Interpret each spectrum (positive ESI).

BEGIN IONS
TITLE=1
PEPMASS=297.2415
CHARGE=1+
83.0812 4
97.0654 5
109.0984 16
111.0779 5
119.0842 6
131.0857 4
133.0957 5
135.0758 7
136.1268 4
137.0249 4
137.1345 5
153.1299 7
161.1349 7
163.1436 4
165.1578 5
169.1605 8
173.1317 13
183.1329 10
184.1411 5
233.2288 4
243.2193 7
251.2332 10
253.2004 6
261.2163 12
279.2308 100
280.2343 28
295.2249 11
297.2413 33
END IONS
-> Composition C18H33O3+; not identified further. RT 387 s.
Fragment ions: 97.0654 = C6H9O+ | 119.0842 = C9H11+ (C9H22O3 lost) | 279.2308 = C18H31O2+ (H2O lost) | 297.2413 = C18H33O3+ (precursor)

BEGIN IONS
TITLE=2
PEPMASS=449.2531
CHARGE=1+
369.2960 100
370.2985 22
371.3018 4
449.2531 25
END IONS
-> Composition C20H42NaO7S+; not identified further. May be an in-source fragment. RT 404 s.
Fragment ions: 369.2960 = C20H42NaO4+ (SO3 lost) | 449.2531 = C20H42NaO7S+ (precursor)

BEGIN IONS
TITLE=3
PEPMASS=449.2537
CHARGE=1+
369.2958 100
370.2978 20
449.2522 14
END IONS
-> Composition C20H42NaO7S+; not identified further. Likely class: Organic sulfuric acids and derivatives. May be an in-source fragment. RT 406 s.
Fragment ions: 369.2958 = C20H42NaO4+ (SO3 lost) | 449.2522 = C20H42NaO7S+ (precursor)

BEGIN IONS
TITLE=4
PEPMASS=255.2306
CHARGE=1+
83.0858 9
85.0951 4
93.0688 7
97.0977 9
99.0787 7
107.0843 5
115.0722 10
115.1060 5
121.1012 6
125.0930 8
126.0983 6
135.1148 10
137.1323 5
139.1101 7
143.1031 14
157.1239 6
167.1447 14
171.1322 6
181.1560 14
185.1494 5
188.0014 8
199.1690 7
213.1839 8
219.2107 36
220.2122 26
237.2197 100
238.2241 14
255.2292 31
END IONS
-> Composition C16H31O2+; not identified further. May be an in-source fragment. RT 429 s.
Fragment ions: 83.0858 = C6H11+ (C10H20O2 lost) | 93.0688 = C7H9+ (C9H22O2 lost) | 107.0843 = C8H11+ (C8H20O2 lost) | 121.1012 = C9H13+ (C7H18O2 lost) | 137.1323 = C10H17+ (C6H14O2 lost) | 139.1101 = C9H15O+ (C7H16O lost) | 199.1690 = C12H23O2+ (C4H8 lost) | 213.1839 = C13H25O2+ (C3H6 lost) | 219.2107 = C16H27+ (2 H2O lost) | 237.2197 = C16H29O+ (H2O lost) | 255.2292 = C16H31O2+ (precursor)

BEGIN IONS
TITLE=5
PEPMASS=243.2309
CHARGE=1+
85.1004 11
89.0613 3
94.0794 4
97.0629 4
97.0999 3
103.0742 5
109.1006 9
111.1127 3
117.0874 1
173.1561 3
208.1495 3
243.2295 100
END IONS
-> Likely formula C15H30O2 ([M+H]+, ion C15H31O2+). Likely class: Fatty Acyls. RT 434 s.
Fragment ions: 85.1004 = C6H13+ (C9H18O2 lost) | 97.0999 = C7H13+ (C8H18O2 lost) | 103.0742 = C5H11O2+ (C10H20 lost) | 109.1006 = C8H13+ (C7H18O2 lost) | 243.2295 = C15H31O2+ (precursor)
Possible structures for C15H30O2 [M+H]+ (probability): 44% Methyl tetradecanoate, CCCCCCCCCCCCCC(=O)OC | 3% 7,11-dimethyltridecanoic acid, CCC(C)CCCC(C)CCCCCC(=O)O | 3% 10,11-dimethyltridecanoic acid, CCC(C)C(C)CCCCCCCCC(=O)O | 50% none of these

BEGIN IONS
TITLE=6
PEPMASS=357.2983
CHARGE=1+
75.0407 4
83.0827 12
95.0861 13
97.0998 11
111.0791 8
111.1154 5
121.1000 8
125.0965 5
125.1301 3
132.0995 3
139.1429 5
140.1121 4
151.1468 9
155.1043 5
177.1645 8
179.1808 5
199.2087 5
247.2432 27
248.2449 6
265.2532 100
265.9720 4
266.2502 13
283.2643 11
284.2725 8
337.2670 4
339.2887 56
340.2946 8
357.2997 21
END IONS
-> Level 3: C21H40O4 | [M+H]+ | MG 18:1 or isomer. RT 439 s.
Fragment ions: 95.0861 = C7H11+ | 97.0998 = C7H13+ | 111.0791 = C7H11O+ | 111.1154 = C8H15+ | 121.1000 = C9H13+ | 125.0965 = C8H13O+ | 151.1468 = C11H19+ | 177.1645 = C13H21+ (C8H20O4 lost) | 247.2432 = C18H31+ (C3H10O4 lost) | 265.2532 = C18H33O+ (C3H8O3 lost) | 283.2643 = C18H35O2+ (C3H6O2 lost) | 339.2887 = C21H39O3+ (H2O lost) | 357.2997 = C21H41O4+ (precursor)

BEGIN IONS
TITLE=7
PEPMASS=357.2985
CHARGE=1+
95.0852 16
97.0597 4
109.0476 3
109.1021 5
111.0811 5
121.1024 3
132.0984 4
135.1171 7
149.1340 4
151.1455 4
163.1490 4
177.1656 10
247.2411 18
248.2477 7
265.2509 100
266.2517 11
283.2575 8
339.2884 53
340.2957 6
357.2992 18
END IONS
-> [M+H]+ of C21H40O4. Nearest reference: MG 18:1; the fit is partial. The chain is known only by its carbons and double bonds. RT 439 s.
Fragment ions: 95.0852 = C7H11+ | 109.1021 = C8H13+ | 111.0811 = C7H11O+ | 135.1171 = C10H15+ | 163.1490 = C12H19+ (C9H22O4 lost) | 247.2411 = C18H31+ (C3H10O4 lost) | 265.2509 = C18H33O+ (C3H8O3 lost) | 339.2884 = C21H39O3+ (H2O lost) | 357.2992 = C21H41O4+ (precursor)

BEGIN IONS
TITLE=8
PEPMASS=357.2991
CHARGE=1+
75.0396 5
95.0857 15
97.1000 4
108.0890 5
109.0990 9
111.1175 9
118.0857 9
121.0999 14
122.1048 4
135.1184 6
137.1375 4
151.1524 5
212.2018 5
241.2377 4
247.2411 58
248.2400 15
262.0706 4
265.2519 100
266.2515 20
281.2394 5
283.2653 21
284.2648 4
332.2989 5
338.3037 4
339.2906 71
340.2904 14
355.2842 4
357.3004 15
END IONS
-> Likely formula C21H40O4 ([M+H]+, ion C21H41O4+). RT 443 s.
Fragment ions: 95.0857 = C7H11+ | 97.1000 = C7H13+ | 111.1175 = C8H15+ | 121.0999 = C9H13+ | 247.2411 = C18H31+ (C3H10O4 lost) | 265.2519 = C18H33O+ (C3H8O3 lost) | 339.2906 = C21H39O3+ (H2O lost) | 357.3004 = C21H41O4+ (precursor)

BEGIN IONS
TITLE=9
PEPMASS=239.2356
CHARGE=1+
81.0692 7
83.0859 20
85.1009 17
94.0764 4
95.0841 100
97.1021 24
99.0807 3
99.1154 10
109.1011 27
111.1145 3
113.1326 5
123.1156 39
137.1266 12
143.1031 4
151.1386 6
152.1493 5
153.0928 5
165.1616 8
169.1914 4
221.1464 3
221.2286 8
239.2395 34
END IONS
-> Composition C16H31O+; not identified further. RT 460 s.
Fragment ions: 81.0692 = C6H9+ (C10H22O lost) | 83.0859 = C6H11+ (C10H20O lost) | 85.1009 = C6H13+ (C10H18O lost) | 95.0841 = C7H11+ (C9H20O lost) | 97.1021 = C7H13+ (C9H18O lost) | 99.1154 = C7H15+ (C9H16O lost) | 109.1011 = C8H13+ (C8H18O lost) | 113.1326 = C8H17+ (C8H14O lost) | 123.1156 = C9H15+ (C7H16O lost)

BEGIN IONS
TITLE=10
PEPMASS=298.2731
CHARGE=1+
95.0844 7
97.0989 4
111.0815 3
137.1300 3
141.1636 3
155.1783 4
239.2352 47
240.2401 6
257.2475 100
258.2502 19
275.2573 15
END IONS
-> Composition C18H36NO2+; not identified further. RT 462 s.
Fragment ions: 95.0844 = C7H11+ | 239.2352 = C16H31O+ (C2H5NO lost) | 257.2475 = C16H33O2+ (C2H3N lost)

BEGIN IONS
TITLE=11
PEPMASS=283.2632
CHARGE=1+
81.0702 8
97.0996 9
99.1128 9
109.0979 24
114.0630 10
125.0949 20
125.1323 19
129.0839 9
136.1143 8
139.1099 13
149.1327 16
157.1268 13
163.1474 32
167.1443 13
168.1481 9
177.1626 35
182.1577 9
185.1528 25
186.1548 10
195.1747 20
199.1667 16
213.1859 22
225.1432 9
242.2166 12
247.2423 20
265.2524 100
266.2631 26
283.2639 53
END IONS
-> Composition C18H35O2+; not identified further. RT 464 s.
Fragment ions: 81.0702 = C6H9+ | 97.0996 = C7H13+ (C11H22O2 lost) | 125.0949 = C8H13O+ (C10H22O lost) | 125.1323 = C9H17+ (C9H18O2 lost) | 149.1327 = C11H17+ (C7H18O2 lost) | 185.1528 = C11H21O2+ (C7H14 lost) | 195.1747 = C13H23O+ (C5H12O lost) | 213.1859 = C13H25O2+ (C5H10 lost) | 247.2423 = C18H31+ (2 H2O lost) | 265.2524 = C18H33O+ (H2O lost) | 283.2639 = C18H35O2+ (precursor)

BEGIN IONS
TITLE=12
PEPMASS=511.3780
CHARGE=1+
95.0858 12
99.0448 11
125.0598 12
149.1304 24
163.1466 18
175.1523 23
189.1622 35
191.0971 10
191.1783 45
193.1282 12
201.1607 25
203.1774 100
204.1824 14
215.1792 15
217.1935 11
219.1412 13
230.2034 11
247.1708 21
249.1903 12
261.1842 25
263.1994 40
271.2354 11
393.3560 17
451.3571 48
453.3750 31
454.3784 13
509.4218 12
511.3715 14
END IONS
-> Composition C33H51O4+; not identified further. RT 486 s.
Fragment ions: 95.0858 = C7H11+ | 99.0448 = C5H7O2+ | 125.0598 = C7H9O2+ | 163.1466 = C12H19+ | 189.1622 = C14H21+ | 191.1783 = C14H23+ | 203.1774 = C15H23+ | 215.1792 = C16H23+ | 217.1935 = C16H25+ | 261.1842 = C17H25O2+ | 263.1994 = C17H27O2+ | 451.3571 = C31H47O2+ (C2H4O2 lost) | 453.3750 = C31H49O2+ (C2H2O2 lost) | 511.3715 = C33H51O4+ (precursor)

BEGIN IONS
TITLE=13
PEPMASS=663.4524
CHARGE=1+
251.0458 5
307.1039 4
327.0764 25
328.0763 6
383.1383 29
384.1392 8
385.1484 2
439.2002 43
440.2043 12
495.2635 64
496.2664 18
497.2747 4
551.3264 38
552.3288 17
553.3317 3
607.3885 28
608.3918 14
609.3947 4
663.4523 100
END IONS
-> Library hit: Tris(2,4-di-tert-butylphenyl)phosphate; C42H63O4P; [M+H]+; CC(C)(C)c1ccc(OP(=O)(Oc2ccc(C(C)(C)C)cc2C(C)(C)C)Oc2ccc(C(C)(C)C)cc2C(C)(C)C)c(C(C)(C)C)c1. Regioisomers cannot be ruled out by MS2. RT 561 s.
Fragment ions: 327.0764 = C18H16O4P+ | 383.1383 = C22H24O4P+ | 439.2002 = C26H32O4P+ | 495.2635 = C30H40O4P+ (C12H24 lost) | 551.3264 = C34H48O4P+ (C8H16 lost) | 607.3885 = C38H56O4P+ (C4H8 lost) | 663.4523 = C42H64O4P+ (precursor)

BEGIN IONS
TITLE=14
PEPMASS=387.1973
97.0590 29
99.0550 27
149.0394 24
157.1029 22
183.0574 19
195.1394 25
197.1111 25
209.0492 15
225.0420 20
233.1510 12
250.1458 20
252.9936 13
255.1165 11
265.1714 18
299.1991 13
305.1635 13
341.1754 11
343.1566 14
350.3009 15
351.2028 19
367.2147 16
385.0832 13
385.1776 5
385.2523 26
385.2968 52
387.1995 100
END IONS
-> No annotation. RT 577 s.

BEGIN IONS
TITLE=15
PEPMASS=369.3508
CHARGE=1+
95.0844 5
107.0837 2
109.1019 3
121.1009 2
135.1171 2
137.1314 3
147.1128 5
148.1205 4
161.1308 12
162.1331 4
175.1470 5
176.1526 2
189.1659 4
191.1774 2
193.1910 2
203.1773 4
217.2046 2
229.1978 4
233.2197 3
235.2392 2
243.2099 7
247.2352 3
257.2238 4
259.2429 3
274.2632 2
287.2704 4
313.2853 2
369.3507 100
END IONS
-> Composition C27H45+; not identified further. RT 579 s.
Fragment ions: 95.0844 = C7H11+ | 109.1019 = C8H13+ | 121.1009 = C9H13+ | 135.1171 = C10H15+ | 137.1314 = C10H17+ | 161.1308 = C12H17+ | 175.1470 = C13H19+ (C14H26 lost) | 191.1774 = C14H23+ (C13H22 lost) | 203.1773 = C15H23+ (C12H22 lost) | 243.2099 = C18H27+ (C9H18 lost) | 257.2238 = C19H29+ (C8H16 lost) | 259.2429 = C19H31+ (C8H14 lost) | 287.2704 = C21H35+ (C6H10 lost) | 313.2853 = C23H37+ (C4H8 lost) | 369.3507 = C27H45+ (precursor)

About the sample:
Species: Homo sapiens
Instrument: maXis
Study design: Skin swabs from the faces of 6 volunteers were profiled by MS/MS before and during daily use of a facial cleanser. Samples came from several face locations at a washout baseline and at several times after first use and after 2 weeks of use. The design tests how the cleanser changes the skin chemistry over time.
Preparation in this study: Skin swabs from face locations; LC-MS/MS on a maXis QTOF instrument.
Time: day 1, 0 hours after first use
Treatment: Colgate facial cleanser
Material: facial skin swab
Dataset: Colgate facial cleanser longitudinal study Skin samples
